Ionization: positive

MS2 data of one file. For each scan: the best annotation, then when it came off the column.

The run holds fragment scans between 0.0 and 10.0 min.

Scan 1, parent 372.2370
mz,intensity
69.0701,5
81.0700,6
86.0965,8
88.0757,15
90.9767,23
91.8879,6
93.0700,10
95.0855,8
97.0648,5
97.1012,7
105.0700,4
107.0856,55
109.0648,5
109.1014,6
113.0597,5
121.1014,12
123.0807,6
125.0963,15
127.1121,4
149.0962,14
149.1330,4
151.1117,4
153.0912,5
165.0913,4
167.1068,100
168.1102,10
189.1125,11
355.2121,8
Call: Likely formula C19H30O6 ([M+NH4]+, ion C19H34NO6+). Elutes at 4.4 min.
Fragment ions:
355.2121 C19H31O6+
189.1125 C9H17O4+
167.1068 C10H15O2+
153.0912 C9H13O2+
151.1117 C10H15O+
149.0962 C10H13O+
127.1121 C8H15O+
125.0963 C8H13O+
123.0807 C8H11O+
121.1014 C9H13+
113.0597 C6H9O2+
109.1014 C8H13+
109.0648 C7H9O+
107.0856 C8H11+
97.1012 C7H13+
97.0648 C6H9O+
95.0855 C7H11+
93.0700 C7H9+
81.0700 C6H9+
69.0701 C5H9+

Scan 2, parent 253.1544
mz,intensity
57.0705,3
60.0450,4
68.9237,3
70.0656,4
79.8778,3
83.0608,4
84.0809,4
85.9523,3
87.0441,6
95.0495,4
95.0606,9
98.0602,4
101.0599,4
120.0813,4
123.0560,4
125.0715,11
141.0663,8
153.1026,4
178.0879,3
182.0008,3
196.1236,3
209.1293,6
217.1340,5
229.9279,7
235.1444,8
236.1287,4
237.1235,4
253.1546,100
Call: Best ion formula, uncertain: C13H21N2O3+. Elutes at 0.9 min.
Fragment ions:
253.1546 C13H21N2O3+ (precursor)
237.1235 C12H17N2O3+
236.1287 C13H18NO3+
235.1444 C13H19N2O2+
217.1340 C13H17N2O+
209.1293 C11H17N2O2+
153.1026 C8H13N2O+
141.0663 C6H9N2O2+
125.0715 C6H9N2O+
123.0560 C6H7N2O+
120.0813 C8H10N+
101.0599 C5H9O2+
98.0602 C5H8NO+
95.0606 C5H7N2+
95.0495 C6H7O+
87.0441 C4H7O2+
84.0809 C5H10N+
83.0608 C4H7N2+
70.0656 C4H8N+
60.0450 C2H6NO+
57.0705 C4H9+

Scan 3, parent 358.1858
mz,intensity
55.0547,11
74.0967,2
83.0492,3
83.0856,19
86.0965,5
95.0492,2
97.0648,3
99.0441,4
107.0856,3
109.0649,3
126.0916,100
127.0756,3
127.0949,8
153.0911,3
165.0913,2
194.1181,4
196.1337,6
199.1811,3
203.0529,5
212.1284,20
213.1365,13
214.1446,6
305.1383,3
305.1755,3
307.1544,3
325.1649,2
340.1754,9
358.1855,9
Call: Formula only (level 4): ion C17H28NO7+; adduct uncertain. Elutes at 3.0 min.
Fragment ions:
358.1855 C17H28NO7+ (precursor)
340.1754 C17H26NO6+
214.1446 C11H20NO3+
212.1284 C11H18NO3+
196.1337 C11H18NO2+
126.0916 C7H12NO+
86.0965 C5H12N+
83.0856 C6H11+
55.0547 C4H7+

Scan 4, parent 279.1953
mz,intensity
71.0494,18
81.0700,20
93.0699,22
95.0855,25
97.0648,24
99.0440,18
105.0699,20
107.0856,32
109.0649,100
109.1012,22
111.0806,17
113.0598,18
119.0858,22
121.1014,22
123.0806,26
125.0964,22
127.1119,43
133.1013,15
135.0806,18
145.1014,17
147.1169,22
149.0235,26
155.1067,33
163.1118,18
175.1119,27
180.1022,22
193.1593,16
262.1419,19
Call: The ion is C17H27O3+. Elutes at 3.5 min.
Fragment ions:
193.1593 C13H21O+
175.1119 C12H15O+
163.1118 C11H15O+
155.1067 C9H15O2+
147.1169 C11H15+
145.1014 C11H13+
135.0806 C9H11O+
133.1013 C10H13+
127.1119 C8H15O+
125.0964 C8H13O+
123.0806 C8H11O+
121.1014 C9H13+
119.0858 C9H11+
113.0598 C6H9O2+
111.0806 C7H11O+
109.1012 C8H13+
109.0649 C7H9O+
107.0856 C8H11+
105.0699 C8H9+
99.0440 C5H7O2+
97.0648 C6H9O+
95.0855 C7H11+
93.0699 C7H9+
81.0700 C6H9+
71.0494 C4H7O+

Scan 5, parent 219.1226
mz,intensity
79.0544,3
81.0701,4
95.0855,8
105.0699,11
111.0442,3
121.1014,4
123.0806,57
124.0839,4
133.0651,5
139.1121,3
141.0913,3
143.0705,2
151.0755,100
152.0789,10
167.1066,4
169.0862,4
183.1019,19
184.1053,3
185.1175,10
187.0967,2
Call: Likely formula C10H18O5 ([M+H]+, ion C10H19O5+). Likely class: Hydroxy acids and derivatives. Elutes at 2.6 min.
Fragment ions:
183.1019 C10H15O3+
151.0755 C9H11O2+
133.0651 C9H9O+
123.0806 C8H11O+
121.1014 C9H13+
105.0699 C8H9+
95.0855 C7H11+
81.0701 C6H9+

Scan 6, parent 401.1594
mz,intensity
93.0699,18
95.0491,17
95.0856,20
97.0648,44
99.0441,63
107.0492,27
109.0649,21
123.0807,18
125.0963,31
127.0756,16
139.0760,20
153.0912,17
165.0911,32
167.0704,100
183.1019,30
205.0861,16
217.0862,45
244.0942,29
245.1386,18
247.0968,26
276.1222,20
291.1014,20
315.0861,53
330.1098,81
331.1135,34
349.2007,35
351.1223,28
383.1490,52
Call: Best ion formula, uncertain: C22H25O7+. Elutes at 3.5 min.
Fragment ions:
383.1490 C22H23O6+
351.1223 C21H19O5+
330.1098 C18H18O6+•
315.0861 C17H15O6+
291.1014 C19H15O3+
247.0968 C14H15O4+
244.0942 C11H16O6+•
217.0862 C13H13O3+
205.0861 C12H13O3+
183.1019 C10H15O3+
167.0704 C9H11O3+
165.0911 C10H13O2+
153.0912 C9H13O2+
139.0760 C8H11O2+
127.0756 C7H11O2+
125.0963 C8H13O+
123.0807 C8H11O+
109.0649 C7H9O+
107.0492 C7H7O+
99.0441 C5H7O2+
97.0648 C6H9O+
95.0856 C7H11+
95.0491 C6H7O+
93.0699 C7H9+

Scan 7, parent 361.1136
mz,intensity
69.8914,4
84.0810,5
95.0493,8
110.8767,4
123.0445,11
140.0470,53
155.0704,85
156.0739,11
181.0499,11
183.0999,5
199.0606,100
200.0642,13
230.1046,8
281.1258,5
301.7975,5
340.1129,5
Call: Likely formula C15H20O10 ([M+H]+, ion C15H21O10+). Likely class: Tannins. Elutes at 1.0 min.
Fragment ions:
199.0606 C9H11O5+
181.0499 C9H9O4+
155.0704 C8H11O3+
140.0470 C7H8O3+•
123.0445 C7H7O2+
95.0493 C6H7O+
Ranked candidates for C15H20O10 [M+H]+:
Benzoic acid + 1O, 2MeO, O-Hex, COc1cc(C(=O)OC2OC(CO)C(O)C(O)C2O)cc(OC)c1O, p=0.29
Glucosyringic acid, COc1cc(C(=O)O)cc(OC)c1OC1OC(CO)C(O)C(O)C1O, p=0.13
not listed, p=0.58

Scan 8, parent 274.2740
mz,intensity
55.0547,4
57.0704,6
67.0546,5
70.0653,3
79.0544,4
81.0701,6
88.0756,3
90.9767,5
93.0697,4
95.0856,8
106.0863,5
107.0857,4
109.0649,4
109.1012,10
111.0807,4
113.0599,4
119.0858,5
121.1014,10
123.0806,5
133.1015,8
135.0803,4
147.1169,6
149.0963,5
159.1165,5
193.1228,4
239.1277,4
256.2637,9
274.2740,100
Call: Best ion formula, uncertain: C16H36NO2+. Elutes at 4.5 min.
Fragment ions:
274.2740 C16H36NO2+ (precursor)
256.2637 C16H34NO+
121.1014 C9H13+
111.0807 C7H11O+
109.1012 C8H13+
107.0857 C8H11+
106.0863 C4H12NO2+
95.0856 C7H11+
93.0697 C7H9+
88.0756 C4H10NO+
81.0701 C6H9+
79.0544 C6H7+
70.0653 C4H8N+
67.0546 C5H7+
57.0704 C4H9+
55.0547 C4H7+

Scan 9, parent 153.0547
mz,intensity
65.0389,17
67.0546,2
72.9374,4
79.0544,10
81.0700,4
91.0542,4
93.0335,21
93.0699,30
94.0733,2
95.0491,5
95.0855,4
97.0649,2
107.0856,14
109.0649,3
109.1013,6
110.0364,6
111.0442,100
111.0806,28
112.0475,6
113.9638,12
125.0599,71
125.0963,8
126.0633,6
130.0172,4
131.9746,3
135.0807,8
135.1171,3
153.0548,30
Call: The ion is C8H9O3+. Elutes at 2.5 min.
Fragment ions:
153.0548 C8H9O3+ (precursor)
125.0599 C7H9O2+
111.0442 C6H7O2+
95.0491 C6H7O+
93.0335 C6H5O+
79.0544 C6H7+
65.0389 C5H5+

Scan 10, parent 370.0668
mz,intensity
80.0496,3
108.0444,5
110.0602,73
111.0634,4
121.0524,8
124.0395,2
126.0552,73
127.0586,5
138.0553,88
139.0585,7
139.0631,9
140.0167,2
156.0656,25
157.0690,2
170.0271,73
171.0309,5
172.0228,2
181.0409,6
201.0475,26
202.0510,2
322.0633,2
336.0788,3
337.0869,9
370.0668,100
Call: Likely formula C15H13F2N3O4S ([M+H]+, ion C15H14F2N3O4S+). Likely class: Benzimidazoles. Elutes at 2.6 min.
Fragment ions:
370.0668 C15H14F2N3O4S+ (precursor)
337.0869 C15H13F2N3O4+•
181.0409 C8H6FN2O2+
170.0271 C7H8NO2S+
126.0552 C6H8NO2+
110.0602 C6H8NO+
108.0444 C6H6NO+
Ranked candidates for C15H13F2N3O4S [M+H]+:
COc1c(CS(=O)c2nc3ccc(OC(F)F)cc3[nH]2)[nH]ccc1=O, p=0.30
COc1c(CSc2nc3cc(O)c(OC(F)F)cc3[nH]2)[nH]ccc1=O (in silico), p=0.03
not listed, p=0.67

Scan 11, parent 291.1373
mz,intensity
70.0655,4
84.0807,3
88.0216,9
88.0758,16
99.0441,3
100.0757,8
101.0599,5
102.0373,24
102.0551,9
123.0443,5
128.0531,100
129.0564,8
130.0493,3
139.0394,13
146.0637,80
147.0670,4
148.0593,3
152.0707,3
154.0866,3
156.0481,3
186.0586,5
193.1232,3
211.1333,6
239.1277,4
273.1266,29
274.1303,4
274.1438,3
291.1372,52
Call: C12H23N2O4S+ fits the precursor and fragments; [M+H]+ of C12H22N2O4S. Structure not assigned. Elutes at 2.1 min.
Fragment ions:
291.1372 C12H23N2O4S+ (precursor)
273.1266 C12H21N2O3S+
211.1333 C12H19O3+
186.0586 C8H12NO2S+
146.0637 C6H12NOS+
139.0394 C7H7O3+
128.0531 C6H10NS+
123.0443 C7H7O2+
102.0551 C4H8NO2+
102.0373 C4H8NS+
101.0599 C5H9O2+
100.0757 C5H10NO+
88.0758 C4H10NO+
88.0216 C3H6NS+

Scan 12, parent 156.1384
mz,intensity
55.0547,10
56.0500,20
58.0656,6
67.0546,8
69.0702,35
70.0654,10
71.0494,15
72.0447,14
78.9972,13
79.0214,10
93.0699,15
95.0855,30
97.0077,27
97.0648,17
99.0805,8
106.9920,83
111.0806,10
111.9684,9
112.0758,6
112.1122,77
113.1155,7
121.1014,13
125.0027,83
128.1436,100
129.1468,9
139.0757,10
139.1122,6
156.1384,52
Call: The ion is C9H18NO+. Elutes at 2.1 min.
Fragment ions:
156.1384 C9H18NO+ (precursor)
139.1122 C9H15O+
128.1436 C8H18N+
121.1014 C9H13+
112.1122 C7H14N+
112.0758 C6H10NO+
111.0806 C7H11O+
99.0805 C6H11O+
97.0648 C6H9O+
95.0855 C7H11+
93.0699 C7H9+
72.0447 C3H6NO+
71.0494 C4H7O+
70.0654 C4H8N+
69.0702 C5H9+
67.0546 C5H7+
58.0656 C3H8N+
56.0500 C3H6N+
55.0547 C4H7+

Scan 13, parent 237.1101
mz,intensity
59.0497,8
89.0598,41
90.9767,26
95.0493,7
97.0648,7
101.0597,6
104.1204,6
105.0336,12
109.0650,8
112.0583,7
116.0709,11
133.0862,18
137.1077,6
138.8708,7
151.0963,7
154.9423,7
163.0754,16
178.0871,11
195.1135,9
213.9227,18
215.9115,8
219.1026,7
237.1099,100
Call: Likely formula C11H18O4 ([M+Na]+, ion C11H18NaO4+). Another ion of the same compound would help confirm this. Elutes at 1.9 min.
Fragment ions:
237.1099 C11H18NaO4+ (precursor)
163.0754 C10H11O2+
151.0963 C6H15O4+
133.0862 C6H13O3+
109.0650 C7H9O+
105.0336 C7H5O+
101.0597 C5H9O2+
97.0648 C6H9O+
95.0493 C6H7O+
89.0598 C4H9O2+
59.0497 C3H7O+

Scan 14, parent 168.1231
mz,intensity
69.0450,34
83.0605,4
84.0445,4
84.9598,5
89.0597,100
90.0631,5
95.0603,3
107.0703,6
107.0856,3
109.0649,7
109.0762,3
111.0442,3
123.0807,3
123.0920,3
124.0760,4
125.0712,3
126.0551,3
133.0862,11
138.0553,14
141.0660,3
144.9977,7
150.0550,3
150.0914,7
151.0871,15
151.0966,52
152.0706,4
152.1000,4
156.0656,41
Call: Likely formula C6H14O4 ([M+NH4]+, ion C6H18NO4+). Elutes at 0.4 min.
Fragment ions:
151.0966 C6H15O4+
133.0862 C6H13O3+
107.0703 C4H11O3+
89.0597 C4H9O2+
Ranked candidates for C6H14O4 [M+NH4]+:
Triethylene glycol, OCCOCCOCCO, p=0.32
not listed, p=0.68

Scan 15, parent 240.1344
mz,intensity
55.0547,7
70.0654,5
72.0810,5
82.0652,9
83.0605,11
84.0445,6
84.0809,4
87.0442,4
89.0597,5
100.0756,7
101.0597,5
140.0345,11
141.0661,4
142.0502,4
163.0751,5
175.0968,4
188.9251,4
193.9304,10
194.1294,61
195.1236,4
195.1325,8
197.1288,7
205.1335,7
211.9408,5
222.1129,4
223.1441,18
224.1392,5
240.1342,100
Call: Likely formula C11H17N3O3 ([M+H]+, ion C11H18N3O3+). Likely class: Carboxylic acids and derivatives. Elutes at 0.7 min.
Fragment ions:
240.1342 C11H18N3O3+ (precursor)
197.1288 C10H17N2O2+
194.1294 C10H16N3O+
163.0751 C10H11O2+
142.0502 C6H8NO3+
141.0661 C6H9N2O2+
140.0345 C6H6NO3+
101.0597 C5H9O2+
100.0756 C5H10NO+
87.0442 C4H7O2+
84.0809 C5H10N+
84.0445 C4H6NO+
83.0605 C4H7N2+
82.0652 C5H8N+
72.0810 C4H10N+
70.0654 C4H8N+
55.0547 C4H7+
